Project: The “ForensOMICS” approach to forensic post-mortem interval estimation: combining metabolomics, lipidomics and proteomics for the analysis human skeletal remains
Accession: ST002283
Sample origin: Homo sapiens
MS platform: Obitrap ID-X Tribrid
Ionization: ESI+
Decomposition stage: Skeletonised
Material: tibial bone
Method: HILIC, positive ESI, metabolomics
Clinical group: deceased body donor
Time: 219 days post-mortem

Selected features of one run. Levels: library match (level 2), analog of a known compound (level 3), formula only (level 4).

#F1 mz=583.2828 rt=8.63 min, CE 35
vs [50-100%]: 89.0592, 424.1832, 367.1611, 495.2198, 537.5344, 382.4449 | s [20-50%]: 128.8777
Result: No annotation.

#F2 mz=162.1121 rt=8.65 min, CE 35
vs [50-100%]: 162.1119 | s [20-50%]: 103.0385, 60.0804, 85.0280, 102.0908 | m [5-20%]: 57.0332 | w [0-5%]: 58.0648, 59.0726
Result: Ion formula C7H16NO3+; adduct and structure open. Class: Organonitrogen compounds.
Peaks: 57.0332: C3H5O+ loss of C4H11NO2; 58.0648: C3H8N+ loss of C4H8O3; 60.0804: C3H10N+ loss of C4H6O3; 85.0280: C4H5O2+ loss of C3H11NO; 102.0908: C5H12NO+ loss of C2H4O2; 103.0385: C4H7O3+ loss of C3H9N; 162.1119: C7H16NO3+ (precursor)

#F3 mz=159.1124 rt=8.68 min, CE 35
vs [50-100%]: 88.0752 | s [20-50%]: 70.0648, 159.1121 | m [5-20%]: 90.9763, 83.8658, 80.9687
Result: C7H15N2O2+; most likely C7H14N2O2 as [M+H]+. No structure assigned.
Peaks: 70.0648: C4H8N+ loss of C3H7NO2; 88.0752: C4H10NO+ loss of C3H5NO; 159.1121: C7H15N2O2+ (precursor)

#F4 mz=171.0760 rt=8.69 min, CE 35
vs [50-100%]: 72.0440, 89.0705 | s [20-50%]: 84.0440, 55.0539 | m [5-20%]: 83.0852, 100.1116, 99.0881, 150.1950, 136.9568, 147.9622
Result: Ion formula C7H11N2O3+; adduct and structure open.
Peaks: 55.0539: C4H7+ loss of C3H4N2O3; 72.0440: C3H6NO+ loss of C4H5NO2; 83.0852: C6H11+ loss of CN2O3; 84.0440: C4H6NO+ loss of C3H5NO2; 89.0705: C3H9N2O+ loss of C4H2O2

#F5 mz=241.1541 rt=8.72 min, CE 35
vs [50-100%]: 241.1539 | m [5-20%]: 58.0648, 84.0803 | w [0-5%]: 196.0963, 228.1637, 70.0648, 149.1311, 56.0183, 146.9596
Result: Ion formula C12H21N2O3+; adduct and structure open. Class: Carboxylic acids and derivatives.
Peaks: 58.0648: C3H8N+ loss of C9H13NO3; 70.0648: C4H8N+ loss of C8H13NO3; 84.0803: C5H10N+ loss of C7H11NO3; 149.1311: C11H17+ loss of CH4N2O3; 196.0963: C10H14NO3+ loss of C2H7N; 241.1539: C12H21N2O3+ (precursor)
Possible structures (probability): N,N-dimethyl-prolyl-proline, C[N+]1(C)CCCC1C(=O)N1CCCC1C(=O)O as [M]+: 0.30; CN(C)CCC=CC(=O)N1CCCC1C(=O)O as [M+H]+ (in silico): 0.03; not listed: 0.67

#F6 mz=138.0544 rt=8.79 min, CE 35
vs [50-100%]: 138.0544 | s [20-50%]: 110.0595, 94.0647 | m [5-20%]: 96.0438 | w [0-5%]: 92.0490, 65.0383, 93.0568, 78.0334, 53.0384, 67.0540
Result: Ion formula C7H8NO2+; adduct and structure open. Class: Pyridines and derivatives.
Peaks: 53.0384: C4H5+ loss of C3H3NO2; 65.0383: C5H5+ loss of C2H3NO2; 67.0540: C5H7+ loss of C2HNO2; 78.0334: C5H4N+ loss of C2H4O2; 92.0490: C6H6N+ loss of CH2O2; 93.0568: C6H7N+•; 94.0647: C6H8N+ loss of CO2; 96.0438: C5H6NO+ loss of C2H2O; 110.0595: C6H8NO+ loss of CO; 138.0544: C7H8NO2+ (precursor)

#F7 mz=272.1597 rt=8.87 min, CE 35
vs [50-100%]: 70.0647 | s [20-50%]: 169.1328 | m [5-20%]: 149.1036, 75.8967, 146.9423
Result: Ion formula C12H22N3O4+; adduct and structure open.
Peaks: 70.0647: C4H8N+; 169.1328: C9H17N2O+ loss of C3H5NO3
Possible structures for C12H21N3O4 [M+H]+ (probability): Pro-Val-Gly, CC(C)C(NC(=O)C1CCCN1)C(=O)NCC(=O)O: 0.37; Val-Pro-Gly, CC(C)C(N)C(=O)N1CCCC1C(=O)NCC(=O)O: 0.12; not listed: 0.51

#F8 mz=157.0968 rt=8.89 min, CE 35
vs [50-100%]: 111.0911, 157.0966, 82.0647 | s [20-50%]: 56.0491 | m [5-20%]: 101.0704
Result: Ion formula C7H13N2O2+; adduct and structure open. Possibly formed in the source.
Peaks: 56.0491: C3H6N+ loss of C4H7NO2; 82.0647: C5H8N+ loss of C2H5NO2; 101.0704: C4H9N2O+ loss of C3H4O; 111.0911: C6H11N2+ loss of CH2O2; 157.0966: C7H13N2O2+ (precursor)

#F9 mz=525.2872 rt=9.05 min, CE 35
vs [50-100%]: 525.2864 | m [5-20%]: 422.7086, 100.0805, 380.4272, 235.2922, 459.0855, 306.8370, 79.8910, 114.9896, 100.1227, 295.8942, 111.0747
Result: No annotation.

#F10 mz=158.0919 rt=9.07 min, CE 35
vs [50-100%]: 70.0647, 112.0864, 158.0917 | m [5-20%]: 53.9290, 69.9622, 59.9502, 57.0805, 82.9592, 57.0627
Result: Ion formula C6H12N3O2+; adduct and structure open.
Peaks: 70.0647: C4H8N+ loss of C2H4N2O2; 112.0864: C5H10N3+ loss of CH2O2; 158.0917: C6H12N3O2+ (precursor)
Possible structures for C6H11N3O2 [M+H]+ (probability): 4,6-dimethyl-1,2,5-triazepane-3,7-dione, CC1NC(C)C(O)=NN=C1O: 0.14; not listed: 0.86

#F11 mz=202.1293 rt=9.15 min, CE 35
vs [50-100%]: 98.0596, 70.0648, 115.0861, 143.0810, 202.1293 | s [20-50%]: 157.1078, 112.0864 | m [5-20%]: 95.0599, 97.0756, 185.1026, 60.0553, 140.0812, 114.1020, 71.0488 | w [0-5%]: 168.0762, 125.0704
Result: C7H16N5O2+; most likely C7H15N5O2 as [M+H]+. No structure assigned. Class: Carboxylic acids and derivatives.
Peaks: 70.0648: C4H8N+ loss of C3H8N4O2; 71.0488: C4H7O+ loss of C3H9N5O; 95.0599: C5H7N2+ loss of C2H9N3O2; 97.0756: C5H9N2+ loss of C2H7N3O2; 98.0596: C5H8NO+ loss of C2H8N4O; 112.0864: C5H10N3+ loss of C2H6N2O2; 114.1020: C5H12N3+ loss of C2H4N2O2; 115.0861: C5H11N2O+ loss of C2H5N3O; 125.0704: C6H9N2O+ loss of CH7N3O; 140.0812: C6H10N3O+ loss of CH6N2O; 143.0810: C6H11N2O2+ loss of CH5N3; 157.1078: C6H13N4O+ loss of CH3NO; 185.1026: C7H13N4O2+ loss of NH3; 202.1293: C7H16N5O2+ (precursor)
Possible structures for C7H15N5O2 [M+H]+ (probability): NC(N)=NCCCC(N)C(=O)NC=O (in silico): 0.08; 5-(diaminomethylideneamino)-2-formamidopentanamide, NC(=O)C(CCCN=C(N)N)NC=O (in silico): 0.07; 2-(diaminomethylideneamino)-5-formamidopentanamide, NC(=O)C(CCCNC=O)N=C(N)N: 0.03; not listed: 0.82

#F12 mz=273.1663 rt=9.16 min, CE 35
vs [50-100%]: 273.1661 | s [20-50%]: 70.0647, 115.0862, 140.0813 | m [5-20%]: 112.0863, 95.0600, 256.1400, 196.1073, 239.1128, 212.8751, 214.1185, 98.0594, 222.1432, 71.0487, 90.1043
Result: C10H21N6O3+; most likely C10H20N6O3 as [M+H]+. No structure assigned. Class: Carboxylic acids and derivatives.
Peaks: 70.0647: C4H8N+; 71.0487: C4H7O+; 95.0600: C5H7N2+ loss of C5H14N4O3; 98.0594: C5H8NO+ loss of C5H13N5O2; 112.0863: C5H10N3+ loss of C5H11N3O3; 115.0862: C5H11N2O+ loss of C5H10N4O2; 140.0813: C6H10N3O+ loss of C4H11N3O2; 196.1073: C9H14N3O2+ loss of CH7N3O; 214.1185: C9H16N3O3+ loss of CH5N3; 256.1400: C10H18N5O3+ loss of NH3; 273.1661: C10H21N6O3+ (precursor)

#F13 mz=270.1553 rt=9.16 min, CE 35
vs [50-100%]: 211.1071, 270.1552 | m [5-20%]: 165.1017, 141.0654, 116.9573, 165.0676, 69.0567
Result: C11H20N5O3+; most likely C11H19N5O3 as [M+H]+. No structure assigned. Class: Carboxylic acids and derivatives.
Peaks: 141.0654: C6H9N2O2+ loss of C5H11N3O; 165.1017: C9H13N2O+ loss of C2H7N3O2; 211.1071: C10H15N2O3+ loss of CH5N3; 270.1552: C11H20N5O3+ (precursor)
Possible structures for C11H19N5O3 [M+H]+ (probability): N=C(N)NCCCC1NC(=O)C2CC(O)CN2C1=O (in silico): 0.15; NC(N)=NCCCC1NC2CCC(C(=O)O)N2C1=O (in silico): 0.03; not listed: 0.82

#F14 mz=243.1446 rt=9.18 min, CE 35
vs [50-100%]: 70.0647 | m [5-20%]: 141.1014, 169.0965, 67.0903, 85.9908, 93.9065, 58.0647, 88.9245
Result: C10H19N4O3+; most likely C10H18N4O3 as [M+H]+. No structure assigned. Class: Carboxylic acids and derivatives.
Peaks: 58.0647: C3H8N+ loss of C7H11N3O3; 70.0647: C4H8N+ loss of C6H11N3O3; 141.1014: C7H13N2O+ loss of C3H6N2O2; 169.0965: C8H13N2O2+ loss of C2H6N2O
Possible structures for C10H18N4O3 [M+H]+ (probability): CC(NC(=O)C1CCCN1)C(=O)NCC(N)=O (in silico): 0.23; not listed: 0.77

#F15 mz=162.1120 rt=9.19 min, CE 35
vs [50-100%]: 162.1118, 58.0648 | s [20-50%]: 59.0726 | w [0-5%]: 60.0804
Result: Ion formula C7H16NO3+; adduct and structure open.
Peaks: 58.0648: C3H8N+ loss of C4H8O3; 60.0804: C3H10N+ loss of C4H6O3; 162.1118: C7H16NO3+ (precursor)

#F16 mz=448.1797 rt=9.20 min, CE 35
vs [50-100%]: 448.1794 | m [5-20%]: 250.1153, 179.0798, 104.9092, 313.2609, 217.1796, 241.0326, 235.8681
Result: Unassigned.

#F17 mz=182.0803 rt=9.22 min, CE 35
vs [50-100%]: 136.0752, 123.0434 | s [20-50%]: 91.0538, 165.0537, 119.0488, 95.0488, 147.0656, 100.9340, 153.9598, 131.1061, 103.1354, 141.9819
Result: Tentative: Tyrosine (C9H11NO3, [M+H]+), NC(Cc1ccc(O)cc1)C(=O)O, or a close isomer. Class: Carboxylic acids and derivatives.
Peaks: 91.0538: C7H7+ loss of C2H5NO3; 95.0488: C6H7O+ loss of C3H5NO2; 119.0488: C8H7O+ loss of CH5NO2; 123.0434: C7H7O2+ loss of C2H5NO; 136.0752: C8H10NO+ loss of CH2O2; 165.0537: C9H9O3+ loss of NH3

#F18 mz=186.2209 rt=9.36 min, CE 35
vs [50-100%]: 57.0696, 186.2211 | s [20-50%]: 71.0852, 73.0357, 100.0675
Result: Ion formula C12H28N+; adduct and structure open. Class: Organonitrogen compounds.
Peaks: 57.0696: C4H9+ loss of C8H19N; 71.0852: C5H11+ loss of C7H17N; 186.2211: C12H28N+ (precursor)
